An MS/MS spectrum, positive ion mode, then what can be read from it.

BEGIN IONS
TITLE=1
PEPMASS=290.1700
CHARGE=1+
70.0654 5 C4H8N+
72.0810 27 C4H10N+
74.0603 22 C3H8NO+
75.0555 11 C2H7N2O+
84.0445 5 C4H6NO+
84.0808 4 C5H10N+
86.0965 100 C5H12N+
87.0997 6
100.0757 12 C5H10NO+ (loss of C7H14N2O4)
101.0710 5 C4H9N2O+ (loss of C8H15NO4)
102.0550 7 C4H8NO2+ (loss of C8H16N2O3)
115.0867 5 C5H11N2O+ (loss of C7H13NO4)
118.0863 8 C5H12NO2+ (loss of C7H12N2O3)
120.0661 20 C4H10NO3+ (loss of C8H14N2O2)
120.0808 62 C8H10N+ (loss of C4H14N2O5)
121.0842 5
127.0867 7 C6H11N2O+ (loss of C6H13NO4)
129.1023 4 C6H13N2O+ (loss of C6H11NO4)
143.1180 94 C7H15N2O+ (loss of C5H9NO4)
144.1217 7
145.0973 29 C6H13N2O2+ (loss of C6H11NO3)
150.0583 5
157.1335 16 C8H17N2O+ (loss of C4H7NO4)
159.0763 19 C6H11N2O3+ (loss of C6H13NO2)
166.0863 49 C9H12NO2+ (loss of C3H12N2O3)
171.1128 21 C8H15N2O2+ (loss of C4H9NO3)
173.0922 23 C7H13N2O3+ (loss of C5H11NO2)
173.1285 21 C8H17N2O2+ (loss of C4H7NO3)
174.0386 4 C6H8NO5+ (loss of C6H16N2)
177.0871 5 C6H13N2O4+ (loss of C6H11NO)
185.1286 5 C9H17N2O2+ (loss of C3H7NO3)
187.1443 13 C9H19N2O2+ (loss of C3H5NO3)
201.1236 7 C9H17N2O3+ (loss of C3H7NO2)
215.1390 5 C10H19N2O3+ (loss of C2H5NO2)
219.1341 5 C9H19N2O4+ (loss of C3H5NO)
272.1597 14 C12H22N3O4+ (loss of H2O)
END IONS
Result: C12H24N3O5+; most likely C12H23N3O5 as [M+H]+. No structure assigned. (p = 1.00). RT = 0.5 min.
Possible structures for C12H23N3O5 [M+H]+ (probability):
- Gly-Ile-Thr, CCC(C)C(NC(=O)CN)C(=O)NC(C(=O)O)C(C)O (10%)
- none of these (90%)

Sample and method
Organism or sample type: Mus musculus
Instrument: Q-Exactive
Preparation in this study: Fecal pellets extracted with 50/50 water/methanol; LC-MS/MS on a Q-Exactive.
Medium: high-fat diet
Dose: 6 weeks
Cage: 6
Genotype: LDLR knockout
Treatment: intermittent hypoxia (IHH)
Latitude and longitude as deposited: 32.84 N, 117.26 W
Extract: 50/50 water/methanol
Setting: In chamber
Time: collection 7
Material: feces
Study: Mouse Fecal Metabolites
Keywords: Mouse, Fecal, Feces
Repository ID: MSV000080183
